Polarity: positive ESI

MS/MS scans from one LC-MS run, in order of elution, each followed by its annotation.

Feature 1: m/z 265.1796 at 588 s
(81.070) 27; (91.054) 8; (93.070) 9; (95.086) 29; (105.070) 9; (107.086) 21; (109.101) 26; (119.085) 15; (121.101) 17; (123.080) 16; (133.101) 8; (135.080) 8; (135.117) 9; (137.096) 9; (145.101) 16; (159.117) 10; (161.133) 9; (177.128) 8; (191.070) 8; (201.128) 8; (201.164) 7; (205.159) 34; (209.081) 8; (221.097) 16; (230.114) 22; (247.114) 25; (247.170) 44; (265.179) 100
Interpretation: The ion is C16H25O3+. Estimated probability 0.99.
Peak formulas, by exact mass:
265.179 C16H25O3+ (precursor)
247.170 C16H23O2+ (loss of H2O)
205.159 C14H21O+ (loss of C2H4O2)
201.164 C15H21+ (loss of CH2O2 + H2O)
201.128 C14H17O+ (loss of C2H8O2)
177.128 C12H17O+ (loss of C4H8O2)
161.133 C12H17+
159.117 C12H15+
145.101 C11H13+
137.096 C9H13O+
135.117 C10H15+
135.080 C9H11O+
133.101 C10H13+
123.080 C8H11O+
121.101 C9H13+
119.085 C9H11+
109.101 C8H13+
107.086 C8H11+
105.070 C8H9+
95.086 C7H11+
93.070 C7H9+
91.054 C7H7+
81.070 C6H9+

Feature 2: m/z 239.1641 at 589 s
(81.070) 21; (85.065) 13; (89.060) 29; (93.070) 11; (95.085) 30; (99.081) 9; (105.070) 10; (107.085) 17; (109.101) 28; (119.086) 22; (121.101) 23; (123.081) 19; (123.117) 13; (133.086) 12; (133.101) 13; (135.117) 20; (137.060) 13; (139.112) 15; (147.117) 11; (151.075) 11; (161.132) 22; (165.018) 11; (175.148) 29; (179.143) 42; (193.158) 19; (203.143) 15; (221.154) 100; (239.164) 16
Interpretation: The ion is C14H23O3+. Estimated probability 0.99.
Peak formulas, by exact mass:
239.164 C14H23O3+ (precursor)
221.154 C14H21O2+ (loss of H2O)
203.143 C14H19O+ (loss of 2 H2O)
193.158 C13H21O+ (loss of CH2O2)
179.143 C12H19O+ (loss of C2H4O2)
175.148 C13H19+ (loss of CH2O2 + H2O)
161.132 C12H17+ (loss of C2H6O3)
151.075 C9H11O2+ (loss of C5H12O)
147.117 C11H15+ (loss of C3H8O3)
139.112 C9H15O+
137.060 C8H9O2+
135.117 C10H15+
133.101 C10H13+
123.117 C9H15+
123.081 C8H11O+
121.101 C9H13+
119.086 C9H11+
109.101 C8H13+
107.085 C8H11+
105.070 C8H9+
99.081 C6H11O+
95.085 C7H11+
93.070 C7H9+
85.065 C5H9O+
81.070 C6H9+

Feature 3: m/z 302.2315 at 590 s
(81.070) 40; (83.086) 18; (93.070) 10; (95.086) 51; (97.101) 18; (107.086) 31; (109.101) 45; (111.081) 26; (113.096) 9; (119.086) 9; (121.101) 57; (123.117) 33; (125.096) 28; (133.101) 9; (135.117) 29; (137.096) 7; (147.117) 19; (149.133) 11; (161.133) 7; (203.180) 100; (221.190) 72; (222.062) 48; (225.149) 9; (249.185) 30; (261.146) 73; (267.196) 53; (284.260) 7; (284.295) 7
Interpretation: C16H32NO4+; most likely C16H28O4 as [M+NH4]+. No structure assigned. Estimated probability 0.91.
Peak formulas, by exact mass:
267.196 C16H27O3+ (loss of H2O + NH3)
249.185 C16H25O2+ (loss of 2 H2O + NH3)
225.149 C13H21O3+ (loss of C3H11NO)
221.190 C15H25O+ (loss of CH7NO3)
203.180 C15H23+ (loss of CH9NO4)
161.133 C12H17+
149.133 C11H17+
147.117 C11H15+
137.096 C9H13O+
135.117 C10H15+
133.101 C10H13+
125.096 C8H13O+
123.117 C9H15+
121.101 C9H13+
119.086 C9H11+
113.096 C7H13O+
111.081 C7H11O+
109.101 C8H13+
107.086 C8H11+
97.101 C7H13+
95.086 C7H11+
93.070 C7H9+
83.086 C6H11+
81.070 C6H9+

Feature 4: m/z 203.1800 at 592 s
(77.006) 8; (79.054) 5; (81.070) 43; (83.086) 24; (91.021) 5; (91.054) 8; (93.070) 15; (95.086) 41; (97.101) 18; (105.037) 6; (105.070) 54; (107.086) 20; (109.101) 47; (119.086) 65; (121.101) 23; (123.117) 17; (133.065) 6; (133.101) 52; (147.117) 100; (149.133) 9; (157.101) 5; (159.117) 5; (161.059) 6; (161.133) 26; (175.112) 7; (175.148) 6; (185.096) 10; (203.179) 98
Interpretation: The ion is C15H23+. Estimated probability 1.00. May be an in-source fragment of 3.
Peak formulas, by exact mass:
203.179 C15H23+ (precursor)
175.148 C13H19+ (loss of C2H4)
161.133 C12H17+ (loss of C3H6)
159.117 C12H15+ (loss of C3H8)
149.133 C11H17+ (loss of C4H6)
147.117 C11H15+ (loss of C4H8)
133.101 C10H13+ (loss of C5H10)
123.117 C9H15+ (loss of C6H8)
121.101 C9H13+ (loss of C6H10)
119.086 C9H11+ (loss of C6H12)
109.101 C8H13+ (loss of C7H10)
107.086 C8H11+ (loss of C7H12)
105.070 C8H9+ (loss of C7H14)
97.101 C7H13+
95.086 C7H11+
93.070 C7H9+
91.054 C7H7+
83.086 C6H11+
81.070 C6H9+
79.054 C6H7+

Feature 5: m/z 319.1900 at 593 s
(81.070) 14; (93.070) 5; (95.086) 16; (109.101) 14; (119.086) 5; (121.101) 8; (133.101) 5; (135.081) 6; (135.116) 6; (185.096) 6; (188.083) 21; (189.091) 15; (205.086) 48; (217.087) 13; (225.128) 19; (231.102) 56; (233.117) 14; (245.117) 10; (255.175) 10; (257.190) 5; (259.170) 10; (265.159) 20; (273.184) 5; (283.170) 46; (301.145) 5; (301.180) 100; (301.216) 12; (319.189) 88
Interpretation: The ion is C19H27O4+. Estimated probability 0.99.
Peak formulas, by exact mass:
319.189 C19H27O4+ (precursor)
301.180 C19H25O3+ (loss of H2O)
283.170 C19H23O2+ (loss of 2 H2O)
273.184 C18H25O2+ (loss of CH2O2)
265.159 C19H21O+ (loss of 3 H2O)
259.170 C17H23O2+ (loss of C2H4O2)
257.190 C18H25O+ (loss of CH2O3)
255.175 C18H23O+ (loss of CH2O2 + H2O)
245.117 C15H17O3+ (loss of C4H10O)
233.117 C14H17O3+ (loss of C5H10O)
231.102 C14H15O3+ (loss of C5H12O)
225.128 C16H17O+ (loss of C3H10O3)
217.087 C13H13O3+
205.086 C12H13O3+
189.091 C12H13O2+
188.083 C12H12O2+•
185.096 C13H13O+
135.116 C10H15+
135.081 C9H11O+
133.101 C10H13+
121.101 C9H13+
119.086 C9H11+
109.101 C8H13+
95.086 C7H11+
93.070 C7H9+
81.070 C6H9+

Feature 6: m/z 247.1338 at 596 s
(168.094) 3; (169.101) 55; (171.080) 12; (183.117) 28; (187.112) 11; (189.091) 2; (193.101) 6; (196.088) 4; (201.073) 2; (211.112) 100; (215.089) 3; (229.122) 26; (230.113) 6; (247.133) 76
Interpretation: The ion is C15H19O3+. Estimated probability 1.00.
Peak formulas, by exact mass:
247.133 C15H19O3+ (precursor)
229.122 C15H17O2+ (loss of H2O)
211.112 C15H15O+ (loss of 2 H2O)
193.101 C15H13+ (loss of 3 H2O)
187.112 C13H15O+ (loss of C2H4O2)
183.117 C14H15+ (loss of CH2O2 + H2O)
171.080 C12H11O+ (loss of C3H8O2)
169.101 C13H13+ (loss of C2H6O3)

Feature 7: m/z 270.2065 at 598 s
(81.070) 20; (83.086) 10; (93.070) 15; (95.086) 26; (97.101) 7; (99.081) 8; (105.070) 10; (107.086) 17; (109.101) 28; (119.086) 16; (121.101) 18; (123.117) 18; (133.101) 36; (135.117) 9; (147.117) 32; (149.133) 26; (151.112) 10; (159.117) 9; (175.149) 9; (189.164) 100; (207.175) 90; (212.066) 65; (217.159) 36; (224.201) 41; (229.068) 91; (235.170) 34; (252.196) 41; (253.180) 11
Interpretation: The ion is C15H28NO3+. Estimated probability 1.00.
Peak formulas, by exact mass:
253.180 C15H25O3+ (loss of NH3)
252.196 C15H26NO2+ (loss of H2O)
235.170 C15H23O2+ (loss of H2O + NH3)
224.201 C14H26NO+ (loss of CH2O2)
217.159 C15H21O+ (loss of 2 H2O + NH3)
207.175 C14H23O+ (loss of CH5NO2)
189.164 C14H21+ (loss of CH7NO3)
175.149 C13H19+ (loss of C2H9NO3)
159.117 C12H15+
151.112 C10H15O+
149.133 C11H17+
147.117 C11H15+
135.117 C10H15+
133.101 C10H13+
123.117 C9H15+
121.101 C9H13+
119.086 C9H11+
109.101 C8H13+
107.086 C8H11+
105.070 C8H9+
99.081 C6H11O+
97.101 C7H13+
95.086 C7H11+
93.070 C7H9+
83.086 C6H11+
81.070 C6H9+

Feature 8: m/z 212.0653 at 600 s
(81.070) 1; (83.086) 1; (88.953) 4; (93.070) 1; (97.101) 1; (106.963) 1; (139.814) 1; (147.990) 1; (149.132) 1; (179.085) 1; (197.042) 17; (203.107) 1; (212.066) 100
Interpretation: No annotation.

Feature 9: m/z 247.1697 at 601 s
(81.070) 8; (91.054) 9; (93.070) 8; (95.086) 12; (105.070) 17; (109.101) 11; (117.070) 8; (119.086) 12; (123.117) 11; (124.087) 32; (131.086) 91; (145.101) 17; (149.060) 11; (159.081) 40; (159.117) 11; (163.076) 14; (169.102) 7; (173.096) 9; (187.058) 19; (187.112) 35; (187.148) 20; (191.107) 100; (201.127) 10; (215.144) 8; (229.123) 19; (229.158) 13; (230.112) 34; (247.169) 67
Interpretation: The ion is C16H23O2+. Estimated probability 1.00.
Peak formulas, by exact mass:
247.169 C16H23O2+ (precursor)
229.158 C16H21O+ (loss of H2O)
215.144 C15H19O+ (loss of CH4O)
201.127 C14H17O+ (loss of C2H6O)
191.107 C12H15O2+ (loss of C4H8)
187.148 C14H19+ (loss of C2H4O2)
187.112 C13H15O+ (loss of C3H8O)
173.096 C12H13O+ (loss of C4H10O)
169.102 C13H13+ (loss of C3H10O2)
163.076 C10H11O2+ (loss of C6H12)
159.117 C12H15+ (loss of C4H8O2)
159.081 C11H11O+ (loss of C5H12O)
149.060 C9H9O2+ (loss of C7H14)
145.101 C11H13+
131.086 C10H11+
123.117 C9H15+
119.086 C9H11+
117.070 C9H9+
109.101 C8H13+
105.070 C8H9+
95.086 C7H11+
93.070 C7H9+
91.054 C7H7+
81.070 C6H9+

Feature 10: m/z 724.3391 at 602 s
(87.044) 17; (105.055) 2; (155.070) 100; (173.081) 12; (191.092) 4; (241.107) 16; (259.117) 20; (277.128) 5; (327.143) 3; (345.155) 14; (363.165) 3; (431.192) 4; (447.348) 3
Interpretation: C32H54NO17+; most likely C32H50O17 as [M+NH4]+. No structure assigned. Likely class: Carboxylic acids and derivatives. Estimated probability 1.00.
Peak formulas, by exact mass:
431.192 C20H31O10+
345.155 C16H25O8+
277.128 C12H21O7+
259.117 C12H19O6+
241.107 C12H17O5+
191.092 C8H15O5+
173.081 C8H13O4+
155.070 C8H11O3+
87.044 C4H7O2+
Chance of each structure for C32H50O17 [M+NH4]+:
CC(O)CC(=O)OC(C)CC(=O)OC(C)CC(=O)OC(C)CC(=O)OC(C)CC(=O)OC(C)CC(=O)OC(C)CC(=O)OC(C)CC(=O)O (in silico): 0.24
something else: 0.76

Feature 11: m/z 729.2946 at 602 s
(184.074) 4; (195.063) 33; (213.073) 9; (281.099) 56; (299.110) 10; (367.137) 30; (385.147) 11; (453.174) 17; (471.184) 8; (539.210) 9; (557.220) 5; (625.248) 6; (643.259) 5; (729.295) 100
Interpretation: C32H50NaO17+; most likely C32H50O17 as [M+Na]+. No structure assigned. Likely class: Carboxylic acids and derivatives. Estimated probability 1.00.
Peak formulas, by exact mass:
729.295 C32H50NaO17+ (precursor)
385.147 C16H26NaO9+
367.137 C16H24NaO8+
299.110 C12H20NaO7+
281.099 C12H18NaO6+
213.073 C8H14NaO5+
195.063 C8H12NaO4+
Chance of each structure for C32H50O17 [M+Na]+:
CC(O)CC(=O)OC(C)CC(=O)OC(C)CC(=O)OC(C)CC(=O)OC(C)CC(=O)OC(C)CC(=O)OC(C)CC(=O)OC(C)CC(=O)O (in silico): 0.23
something else: 0.77

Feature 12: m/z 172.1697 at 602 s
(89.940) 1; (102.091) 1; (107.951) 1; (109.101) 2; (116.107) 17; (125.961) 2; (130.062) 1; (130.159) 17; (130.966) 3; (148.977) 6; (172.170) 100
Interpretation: C10H22NO+; most likely C10H21NO as [M+H]+. No structure assigned. Likely class: Carboxylic acids and derivatives. Estimated probability 0.95.
Peak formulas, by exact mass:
172.170 C10H22NO+ (precursor)
130.159 C8H20N+ (loss of C2H2O)
116.107 C6H14NO+ (loss of C4H8)
109.101 C8H13+ (loss of C2H9NO)
102.091 C5H12NO+ (loss of C5H10)
Chance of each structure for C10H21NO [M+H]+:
N,N-Dibutylacetamide, CCCCN(CCCC)C(C)=O: 0.17
something else: 0.83

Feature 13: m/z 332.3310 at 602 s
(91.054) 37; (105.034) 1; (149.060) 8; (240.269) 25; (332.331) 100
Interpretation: The ion is C23H42N+. Likely class: Benzene and substituted derivatives. Estimated probability 1.00.
Peak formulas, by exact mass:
332.331 C23H42N+ (precursor)
240.269 C16H34N+ (loss of C7H8)
91.054 C7H7+

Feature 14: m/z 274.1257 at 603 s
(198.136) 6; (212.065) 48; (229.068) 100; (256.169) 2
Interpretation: Ion formula probably C16H20NOS+. Estimated probability 0.63.
Peak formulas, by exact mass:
229.068 C14H13OS+ (loss of C2H7N)
212.065 C14H12S+•

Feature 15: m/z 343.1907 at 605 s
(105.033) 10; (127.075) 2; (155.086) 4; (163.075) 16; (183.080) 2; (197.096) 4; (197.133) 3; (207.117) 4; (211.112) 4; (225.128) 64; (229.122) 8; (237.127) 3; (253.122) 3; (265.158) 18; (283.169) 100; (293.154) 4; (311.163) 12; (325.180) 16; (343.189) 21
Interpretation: The ion is C21H27O4+. Likely class: Prenol lipids. Estimated probability 1.00.
Peak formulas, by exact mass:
343.189 C21H27O4+ (precursor)
325.180 C21H25O3+ (loss of H2O)
311.163 C20H23O3+ (loss of CH4O)
293.154 C20H21O2+ (loss of CH6O2)
283.169 C19H23O2+ (loss of C2H4O2)
265.158 C19H21O+ (loss of C2H6O3)
229.122 C15H17O2+
225.128 C16H17O+
211.112 C15H15O+
163.075 C10H11O2+
105.033 C7H5O+

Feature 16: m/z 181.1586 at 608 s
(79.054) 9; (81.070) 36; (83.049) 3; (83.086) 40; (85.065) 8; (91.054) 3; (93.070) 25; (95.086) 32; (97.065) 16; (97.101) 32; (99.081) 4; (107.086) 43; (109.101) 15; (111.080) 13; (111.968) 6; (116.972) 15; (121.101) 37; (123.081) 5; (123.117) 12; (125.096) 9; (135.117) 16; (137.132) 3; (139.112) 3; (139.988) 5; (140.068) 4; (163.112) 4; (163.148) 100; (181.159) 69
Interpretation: The ion is C12H21O+. Estimated probability 1.00.
Peak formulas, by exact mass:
181.159 C12H21O+ (precursor)
163.148 C12H19+ (loss of H2O)
135.117 C10H15+ (loss of C2H6O)
125.096 C8H13O+ (loss of C4H8)
123.117 C9H15+ (loss of C3H6O)
123.081 C8H11O+ (loss of C4H10)
121.101 C9H13+ (loss of C3H8O)
111.080 C7H11O+ (loss of C5H10)
109.101 C8H13+ (loss of C4H8O)
107.086 C8H11+ (loss of C4H10O)
97.101 C7H13+ (loss of C5H8O)
97.065 C6H9O+ (loss of C6H12)
95.086 C7H11+ (loss of C5H10O)
93.070 C7H9+ (loss of C5H12O)
85.065 C5H9O+ (loss of C7H12)
83.086 C6H11+ (loss of C6H10O)
81.070 C6H9+
79.054 C6H7+

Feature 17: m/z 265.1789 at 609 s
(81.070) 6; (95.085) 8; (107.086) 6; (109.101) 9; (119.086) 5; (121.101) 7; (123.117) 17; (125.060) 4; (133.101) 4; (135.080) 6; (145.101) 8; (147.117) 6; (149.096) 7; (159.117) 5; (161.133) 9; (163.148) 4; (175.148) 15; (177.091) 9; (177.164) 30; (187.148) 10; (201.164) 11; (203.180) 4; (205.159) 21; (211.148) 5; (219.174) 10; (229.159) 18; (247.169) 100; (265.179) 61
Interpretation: The ion is C16H25O3+. Estimated probability 1.00.
Peak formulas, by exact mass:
265.179 C16H25O3+ (precursor)
247.169 C16H23O2+ (loss of H2O)
229.159 C16H21O+ (loss of 2 H2O)
219.174 C15H23O+ (loss of CH2O2)
211.148 C16H19+ (loss of 3 H2O)
205.159 C14H21O+ (loss of C2H4O2)
203.180 C15H23+ (loss of CH2O3)
201.164 C15H21+ (loss of CH2O2 + H2O)
187.148 C14H19+ (loss of C2H6O3)
177.164 C13H21+ (loss of C3H4O3)
177.091 C11H13O2+ (loss of C5H12O)
175.148 C13H19+ (loss of C3H6O3)
163.148 C12H19+
161.133 C12H17+
159.117 C12H15+
149.096 C10H13O+
147.117 C11H15+
145.101 C11H13+
135.080 C9H11O+
133.101 C10H13+
123.117 C9H15+
121.101 C9H13+
119.086 C9H11+
109.101 C8H13+
107.086 C8H11+
95.085 C7H11+
81.070 C6H9+

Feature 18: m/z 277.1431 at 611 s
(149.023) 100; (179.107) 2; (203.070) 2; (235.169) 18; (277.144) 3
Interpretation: The ion is C16H21O4+. Likely class: Benzene and substituted derivatives. Estimated probability 0.98.
Peak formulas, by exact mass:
277.144 C16H21O4+ (precursor)
149.023 C8H5O3+

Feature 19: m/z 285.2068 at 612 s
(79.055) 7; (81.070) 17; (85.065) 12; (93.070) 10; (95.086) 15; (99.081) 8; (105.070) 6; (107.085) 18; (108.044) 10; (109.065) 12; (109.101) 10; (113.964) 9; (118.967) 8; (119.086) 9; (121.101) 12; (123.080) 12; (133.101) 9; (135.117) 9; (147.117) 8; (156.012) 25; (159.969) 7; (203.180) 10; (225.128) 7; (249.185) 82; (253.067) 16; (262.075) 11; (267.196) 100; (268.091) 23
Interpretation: The ion is C16H29O4+. Estimated probability 1.00.
Peak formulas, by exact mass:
267.196 C16H27O3+ (loss of H2O)
249.185 C16H25O2+ (loss of 2 H2O)
203.180 C15H23+ (loss of CH6O4)
147.117 C11H15+
135.117 C10H15+
133.101 C10H13+
123.080 C8H11O+
121.101 C9H13+
119.086 C9H11+
109.101 C8H13+
109.065 C7H9O+
107.085 C8H11+
105.070 C8H9+
99.081 C6H11O+
95.086 C7H11+
93.070 C7H9+
85.065 C5H9O+
81.070 C6H9+
79.055 C6H7+

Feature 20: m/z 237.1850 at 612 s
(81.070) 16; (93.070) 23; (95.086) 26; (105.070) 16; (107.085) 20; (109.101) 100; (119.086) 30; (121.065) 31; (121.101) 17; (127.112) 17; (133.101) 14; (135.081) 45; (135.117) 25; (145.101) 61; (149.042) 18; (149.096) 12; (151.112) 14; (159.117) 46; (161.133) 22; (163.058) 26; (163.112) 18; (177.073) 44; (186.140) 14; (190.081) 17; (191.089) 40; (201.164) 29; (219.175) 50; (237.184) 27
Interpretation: The ion is C15H25O2+. Estimated probability 1.00.
Peak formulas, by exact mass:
237.184 C15H25O2+ (precursor)
219.175 C15H23O+ (loss of H2O)
201.164 C15H21+ (loss of 2 H2O)
186.140 C14H18+•
163.112 C11H15O+ (loss of C4H10O)
161.133 C12H17+ (loss of C3H8O2)
159.117 C12H15+ (loss of C3H10O2)
151.112 C10H15O+ (loss of C5H10O)
149.096 C10H13O+ (loss of C5H12O)
135.117 C10H15+
135.081 C9H11O+
133.101 C10H13+
127.112 C8H15O+
121.101 C9H13+
121.065 C8H9O+
119.086 C9H11+
109.101 C8H13+
107.085 C8H11+
105.070 C8H9+
95.086 C7H11+
93.070 C7H9+
81.070 C6H9+

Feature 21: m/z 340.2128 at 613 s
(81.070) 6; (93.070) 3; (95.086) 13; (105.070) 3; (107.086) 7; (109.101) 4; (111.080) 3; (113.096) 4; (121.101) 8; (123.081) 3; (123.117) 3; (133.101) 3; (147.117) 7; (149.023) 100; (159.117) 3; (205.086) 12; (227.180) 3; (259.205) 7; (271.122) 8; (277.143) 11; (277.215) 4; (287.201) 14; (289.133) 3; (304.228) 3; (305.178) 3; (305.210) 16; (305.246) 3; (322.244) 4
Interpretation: C18H30NO5+; most likely C18H26O5 as [M+NH4]+. No structure assigned. Likely class: Benzene and substituted derivatives. Estimated probability 0.90.
Peak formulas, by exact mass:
277.143 C16H21O4+ (loss of C2H9NO)
149.023 C8H5O3+
147.117 C11H15+
121.101 C9H13+
113.096 C7H13O+
107.086 C8H11+
95.086 C7H11+
81.070 C6H9+

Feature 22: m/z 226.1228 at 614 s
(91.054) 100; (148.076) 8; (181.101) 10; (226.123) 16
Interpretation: The ion is C15H16NO+. Estimated probability 1.00.
Peak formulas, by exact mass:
226.123 C15H16NO+ (precursor)
181.101 C14H13+ (loss of CH3NO)
148.076 C9H10NO+ (loss of C6H6)
91.054 C7H7+
